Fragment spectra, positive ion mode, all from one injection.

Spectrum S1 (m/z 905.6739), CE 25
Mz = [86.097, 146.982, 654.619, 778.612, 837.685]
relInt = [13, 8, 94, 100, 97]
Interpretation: No annotation. Eluted at 13.5 min.

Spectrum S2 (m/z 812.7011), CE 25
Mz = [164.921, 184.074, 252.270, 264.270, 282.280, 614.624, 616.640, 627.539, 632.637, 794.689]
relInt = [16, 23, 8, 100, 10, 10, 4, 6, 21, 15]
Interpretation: hexosylceramide; HexCer 18:1;O2/24:0; C48H93NO8; [M+H]+. Eluted at 13.8 min.
Peak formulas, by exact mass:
- 252.270: C17H34N+
- 632.637: C42H82NO2+

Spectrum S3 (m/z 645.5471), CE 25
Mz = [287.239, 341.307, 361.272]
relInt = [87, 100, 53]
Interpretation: Best ion formula, uncertain: C39H74NaO5+. Eluted at 13.7 min.
Peak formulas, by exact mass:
- 287.239: C20H31O+
- 341.307: C21H41O3+

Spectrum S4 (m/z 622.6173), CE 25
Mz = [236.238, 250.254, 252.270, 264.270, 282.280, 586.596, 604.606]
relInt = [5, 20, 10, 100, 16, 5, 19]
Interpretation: Fragments are those of a ceramide. Mass fits Cer 18:1;O2/22:0, C40H79NO3, as [M+H]+. Eluted at 13.7 min.
Peak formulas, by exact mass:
- 250.254: C17H32N+
- 282.280: C18H36NO+
- 586.596: C40H76NO+
- 604.606: C40H78NO2+

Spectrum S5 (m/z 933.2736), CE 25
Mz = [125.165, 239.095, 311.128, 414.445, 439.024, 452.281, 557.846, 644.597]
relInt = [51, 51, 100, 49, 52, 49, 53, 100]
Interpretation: No confident match or formula. Eluted at 13.9 min.

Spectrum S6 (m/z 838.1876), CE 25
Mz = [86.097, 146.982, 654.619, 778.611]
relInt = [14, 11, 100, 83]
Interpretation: Unknown. Eluted at 13.6 min.

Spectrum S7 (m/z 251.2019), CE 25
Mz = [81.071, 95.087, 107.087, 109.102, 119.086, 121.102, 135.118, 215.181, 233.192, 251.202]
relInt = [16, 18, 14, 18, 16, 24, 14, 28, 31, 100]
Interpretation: Ion formula C16H27O2+; adduct and structure open. Eluted at 13.7 min.
Peak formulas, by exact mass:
- 81.071: C6H9+
- 95.087: C7H11+
- 107.087: C8H11+
- 109.102: C8H13+
- 119.086: C9H11+
- 121.102: C9H13+
- 135.118: C10H15+
- 215.181: C16H23+
- 233.192: C16H25O+
- 251.202: C16H27O2+ (precursor)

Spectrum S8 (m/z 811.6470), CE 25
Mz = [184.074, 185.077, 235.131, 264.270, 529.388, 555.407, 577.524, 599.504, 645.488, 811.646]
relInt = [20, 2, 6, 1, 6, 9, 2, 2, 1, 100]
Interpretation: Unassigned. Eluted at 13.7 min.

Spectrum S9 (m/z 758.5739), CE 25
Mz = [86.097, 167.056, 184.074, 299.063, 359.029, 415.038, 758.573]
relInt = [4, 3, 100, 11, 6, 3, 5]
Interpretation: PC 34:2, C42H80NO8P, [M+H]+; phosphatidylcholine by its class-specific fragments. Sum composition; the individual chains are not resolved. Eluted at 13.6 min.
Peak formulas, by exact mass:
- 86.097: C5H12N+
- 184.074: C5H15NO4P+
- 758.573: C42H81NO8P+ (precursor)

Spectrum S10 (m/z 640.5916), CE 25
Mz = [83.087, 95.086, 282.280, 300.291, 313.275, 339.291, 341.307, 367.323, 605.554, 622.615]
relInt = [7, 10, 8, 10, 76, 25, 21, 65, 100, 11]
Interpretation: Lipid: DG 36:1 (C39H74O5, [M+NH4]+). Eluted at 13.5 min.
Peak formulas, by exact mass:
- 83.087: C6H11+
- 95.086: C7H11+
- 339.291: C21H39O3+
- 341.307: C21H41O3+
- 367.323: C23H43O3+
- 605.554: C39H73O4+

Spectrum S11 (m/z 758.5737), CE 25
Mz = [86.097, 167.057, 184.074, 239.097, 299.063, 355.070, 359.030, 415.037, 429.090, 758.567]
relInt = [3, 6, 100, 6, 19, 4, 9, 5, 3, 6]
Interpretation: Fragments are those of a phosphatidylcholine. Mass fits PC 34:2, C42H80NO8P, as [M+H]+. Eluted at 13.8 min.
Peak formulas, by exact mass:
- 184.074: C5H15NO4P+

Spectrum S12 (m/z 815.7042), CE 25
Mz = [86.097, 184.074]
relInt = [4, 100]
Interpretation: [M+H]+ of SM 42:1;O2, C47H95N2O6P. Eluted at 13.8 min.
Peak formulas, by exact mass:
- 86.097: C5H12N+
- 184.074: C5H15NO4P+

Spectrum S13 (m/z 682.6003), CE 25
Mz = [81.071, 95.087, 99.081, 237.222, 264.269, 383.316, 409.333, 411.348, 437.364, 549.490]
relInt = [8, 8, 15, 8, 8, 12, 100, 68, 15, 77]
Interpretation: Lipid: TG 38:1 (C41H76O6, [M+NH4]+). Eluted at 13.9 min.
Peak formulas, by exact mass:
- 81.071: C6H9+
- 95.087: C7H11+
- 99.081: C6H11O+
- 237.222: C16H29O+

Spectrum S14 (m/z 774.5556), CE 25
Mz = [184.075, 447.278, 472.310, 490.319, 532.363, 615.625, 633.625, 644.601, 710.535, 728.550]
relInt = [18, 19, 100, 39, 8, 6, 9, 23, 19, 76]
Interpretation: No confident match or formula. Eluted at 13.9 min.

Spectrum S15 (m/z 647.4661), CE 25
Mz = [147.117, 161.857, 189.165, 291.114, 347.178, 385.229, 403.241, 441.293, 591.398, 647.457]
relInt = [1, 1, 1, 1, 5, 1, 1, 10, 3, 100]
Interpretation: Unassigned. Eluted at 13.6 min.

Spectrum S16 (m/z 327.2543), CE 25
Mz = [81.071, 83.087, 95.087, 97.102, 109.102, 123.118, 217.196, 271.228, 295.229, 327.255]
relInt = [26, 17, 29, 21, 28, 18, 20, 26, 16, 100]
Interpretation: Ion formula C19H35O4+; adduct and structure open. Eluted at 13.8 min.
Peak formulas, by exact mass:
- 81.071: C6H9+
- 83.087: C6H11+
- 95.087: C7H11+
- 97.102: C7H13+
- 109.102: C8H13+
- 123.118: C9H15+
- 271.228: C16H31O3+
- 295.229: C18H31O3+
- 327.255: C19H35O4+ (precursor)

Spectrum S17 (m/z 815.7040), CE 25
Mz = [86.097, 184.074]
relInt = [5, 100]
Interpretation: [M+H]+ of SM 42:1;O2, C47H95N2O6P. Eluted at 13.7 min.
Peak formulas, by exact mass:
- 86.097: C5H12N+
- 184.074: C5H15NO4P+

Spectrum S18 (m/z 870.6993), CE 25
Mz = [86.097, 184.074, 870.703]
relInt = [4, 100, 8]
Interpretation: C50H97NO8P+; most likely C50H96NO8P as [M+H]+. No structure assigned. Class: Glycerophospholipids. Eluted at 13.7 min.
Peak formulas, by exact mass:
- 86.097: C5H12N+
- 184.074: C5H15NO4P+
- 870.703: C50H97NO8P+ (precursor)

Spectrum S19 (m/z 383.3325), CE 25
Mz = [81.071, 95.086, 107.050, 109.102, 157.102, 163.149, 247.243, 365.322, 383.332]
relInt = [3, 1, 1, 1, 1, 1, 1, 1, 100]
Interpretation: Ion formula C27H43O+; adduct and structure open. Class: Steroids and steroid derivatives. Eluted at 13.8 min.
Peak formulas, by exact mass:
- 81.071: C6H9+
- 95.086: C7H11+
- 107.050: C7H7O+
- 109.102: C8H13+
- 157.102: C12H13+
- 163.149: C12H19+
- 365.322: C27H41+
- 383.332: C27H43O+ (precursor)

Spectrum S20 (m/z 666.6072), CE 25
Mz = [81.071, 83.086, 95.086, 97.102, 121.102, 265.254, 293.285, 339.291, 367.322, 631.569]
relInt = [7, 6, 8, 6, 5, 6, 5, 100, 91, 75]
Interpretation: Lipid: DG 18:1_20:1 (C41H76O5, [M+NH4]+). Eluted at 13.5 min.
Peak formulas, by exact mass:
- 81.071: C6H9+
- 83.086: C6H11+
- 95.086: C7H11+
- 97.102: C7H13+
- 121.102: C9H13+
- 265.254: C18H33O+
- 631.569: C41H75O4+

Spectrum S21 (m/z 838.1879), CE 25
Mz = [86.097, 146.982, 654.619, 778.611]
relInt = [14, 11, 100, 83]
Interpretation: Not annotated. Eluted at 13.5 min.

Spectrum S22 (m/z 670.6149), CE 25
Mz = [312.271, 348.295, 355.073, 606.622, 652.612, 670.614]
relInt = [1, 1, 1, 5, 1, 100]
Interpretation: [M+Na]+ of Cer 42:2;O2, C42H81NO3. This ion alone may not settle the call. Eluted at 13.7 min.
Peak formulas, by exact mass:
- 312.271: C22H34N+
- 606.622: C40H80NO2+
- 670.614: C42H81NNaO3+ (precursor)

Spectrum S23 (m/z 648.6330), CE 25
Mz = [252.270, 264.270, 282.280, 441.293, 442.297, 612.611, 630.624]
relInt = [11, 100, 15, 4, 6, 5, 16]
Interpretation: [M+H]+ of Cer 18:1;O2/24:1, C42H81NO3 (rule-based lipid annotation). Double-bond positions are not determined. Eluted at 13.6 min.
Peak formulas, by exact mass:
- 282.280: C18H36NO+
- 612.611: C42H78NO+
- 630.624: C42H80NO2+

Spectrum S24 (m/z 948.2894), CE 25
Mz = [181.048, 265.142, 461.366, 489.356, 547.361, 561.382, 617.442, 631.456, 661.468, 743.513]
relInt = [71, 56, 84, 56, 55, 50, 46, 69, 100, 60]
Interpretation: Unknown. Eluted at 13.9 min.

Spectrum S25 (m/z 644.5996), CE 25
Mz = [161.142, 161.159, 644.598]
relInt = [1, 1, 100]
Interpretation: [M+Na]+ of Cer 40:1;O2, C40H79NO3. This ion alone may not settle the call. Eluted at 13.8 min.

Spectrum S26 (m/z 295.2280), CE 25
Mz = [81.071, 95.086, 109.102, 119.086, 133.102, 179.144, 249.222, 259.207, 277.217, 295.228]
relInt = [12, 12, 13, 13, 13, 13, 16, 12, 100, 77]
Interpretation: Ion formula C18H31O3+; adduct and structure open. Eluted at 13.9 min.
Peak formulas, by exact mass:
- 81.071: C6H9+
- 95.086: C7H11+
- 109.102: C8H13+
- 119.086: C9H11+
- 133.102: C10H13+
- 179.144: C12H19O+
- 259.207: C18H27O+
- 277.217: C18H29O2+
- 295.228: C18H31O3+ (precursor)

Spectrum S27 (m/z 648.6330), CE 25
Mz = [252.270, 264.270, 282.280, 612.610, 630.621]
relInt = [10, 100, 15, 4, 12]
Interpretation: [M+H]+ of Cer 18:1;O2/24:1, C42H81NO3 (rule-based lipid annotation). Eluted at 13.7 min.
Peak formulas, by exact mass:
- 630.621: C42H80NO2+

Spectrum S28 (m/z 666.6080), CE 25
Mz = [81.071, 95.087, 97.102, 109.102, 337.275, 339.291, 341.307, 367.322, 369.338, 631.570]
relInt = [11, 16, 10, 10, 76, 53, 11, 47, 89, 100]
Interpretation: [M+NH4]+ of DG 38:2, C41H76O5 (rule-based lipid annotation). Eluted at 13.7 min.
Peak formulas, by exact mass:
- 81.071: C6H9+
- 95.087: C7H11+
- 97.102: C7H13+
- 109.102: C8H13+
- 341.307: C21H41O3+
- 367.322: C23H43O3+
- 631.570: C41H75O4+

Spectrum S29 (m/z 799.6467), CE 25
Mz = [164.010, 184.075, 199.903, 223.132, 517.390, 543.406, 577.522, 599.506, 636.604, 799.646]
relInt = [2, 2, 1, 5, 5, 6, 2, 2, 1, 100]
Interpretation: Unassigned. Eluted at 13.7 min.

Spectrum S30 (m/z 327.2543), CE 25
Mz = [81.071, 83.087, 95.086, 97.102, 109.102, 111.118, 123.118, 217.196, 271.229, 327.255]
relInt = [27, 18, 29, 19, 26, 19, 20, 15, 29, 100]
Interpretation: Ion formula C19H35O4+; adduct and structure open. Eluted at 13.7 min.
Peak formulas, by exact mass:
- 81.071: C6H9+
- 83.087: C6H11+
- 95.086: C7H11+
- 97.102: C7H13+
- 109.102: C8H13+
- 111.118: C8H15+
- 123.118: C9H15+
- 217.196: C16H25+
- 271.229: C16H31O3+
- 327.255: C19H35O4+ (precursor)

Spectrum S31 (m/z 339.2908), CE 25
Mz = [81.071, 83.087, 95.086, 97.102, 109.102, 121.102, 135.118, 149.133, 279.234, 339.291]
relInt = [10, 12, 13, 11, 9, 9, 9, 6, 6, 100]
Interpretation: Ion formula C21H39O3+; adduct and structure open. Class: Glycerolipids. Possibly formed in the source. Eluted at 13.5 min.
Peak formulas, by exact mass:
- 81.071: C6H9+
- 83.087: C6H11+
- 95.086: C7H11+
- 97.102: C7H13+
- 109.102: C8H13+
- 121.102: C9H13+
- 135.118: C10H15+
- 149.133: C11H17+
- 279.234: C18H31O2+
- 339.291: C21H39O3+ (precursor)

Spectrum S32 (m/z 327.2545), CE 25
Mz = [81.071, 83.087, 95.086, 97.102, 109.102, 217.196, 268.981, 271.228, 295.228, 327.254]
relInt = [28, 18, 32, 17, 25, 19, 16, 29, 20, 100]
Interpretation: Ion formula C19H35O4+; adduct and structure open. Eluted at 13.9 min.
Peak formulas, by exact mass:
- 81.071: C6H9+
- 83.087: C6H11+
- 95.086: C7H11+
- 97.102: C7H13+
- 109.102: C8H13+
- 271.228: C16H31O3+
- 327.254: C19H35O4+ (precursor)

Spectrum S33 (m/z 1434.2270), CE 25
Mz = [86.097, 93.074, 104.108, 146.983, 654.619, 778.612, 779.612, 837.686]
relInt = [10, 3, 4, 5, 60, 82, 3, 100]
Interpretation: Unassigned. Eluted at 13.6 min.

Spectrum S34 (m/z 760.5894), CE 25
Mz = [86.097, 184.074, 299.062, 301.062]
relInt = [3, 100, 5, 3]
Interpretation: Fragments are those of a phosphatidylcholine. Mass fits PC 34:1, C42H82NO8P, as [M+H]+. Eluted at 13.8 min.
Peak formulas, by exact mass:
- 184.074: C5H15NO4P+

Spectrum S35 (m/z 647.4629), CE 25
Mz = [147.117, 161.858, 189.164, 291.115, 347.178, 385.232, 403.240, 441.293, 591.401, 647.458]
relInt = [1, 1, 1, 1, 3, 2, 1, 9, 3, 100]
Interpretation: No annotation. Eluted at 13.7 min.

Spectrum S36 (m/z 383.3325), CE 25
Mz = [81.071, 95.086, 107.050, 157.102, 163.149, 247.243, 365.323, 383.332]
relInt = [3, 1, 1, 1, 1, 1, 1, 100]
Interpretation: Ion formula C27H43O+; adduct and structure open. Class: Steroids and steroid derivatives. Eluted at 13.6 min.
Peak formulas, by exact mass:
- 81.071: C6H9+
- 95.086: C7H11+
- 107.050: C7H7O+
- 157.102: C12H13+
- 163.149: C12H19+
- 365.323: C27H41+
- 383.332: C27H43O+ (precursor)

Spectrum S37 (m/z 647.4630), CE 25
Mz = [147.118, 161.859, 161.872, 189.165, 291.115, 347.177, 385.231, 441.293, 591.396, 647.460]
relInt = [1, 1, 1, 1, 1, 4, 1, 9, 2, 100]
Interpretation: Not annotated. Eluted at 13.8 min.

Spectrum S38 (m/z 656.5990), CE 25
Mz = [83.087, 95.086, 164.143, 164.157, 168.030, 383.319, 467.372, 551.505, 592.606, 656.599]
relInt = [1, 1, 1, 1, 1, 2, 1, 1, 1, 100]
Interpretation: [M+Na]+ of Cer 41:2;O2, C41H79NO3. This ion alone may not settle the call. Eluted at 13.5 min.
Peak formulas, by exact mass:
- 83.087: C6H11+
- 95.086: C7H11+
- 164.143: C9H19NNa+
- 592.606: C39H78NO2+
- 656.599: C41H79NNaO3+ (precursor)

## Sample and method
Instrument: Thermo Q Exactive Plus Orbitrap
Study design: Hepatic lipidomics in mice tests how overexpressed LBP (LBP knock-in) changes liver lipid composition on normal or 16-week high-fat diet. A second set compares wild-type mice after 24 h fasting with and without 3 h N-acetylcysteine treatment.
Run type: pooled QC
Method: positive mode, reversed phase C18
Run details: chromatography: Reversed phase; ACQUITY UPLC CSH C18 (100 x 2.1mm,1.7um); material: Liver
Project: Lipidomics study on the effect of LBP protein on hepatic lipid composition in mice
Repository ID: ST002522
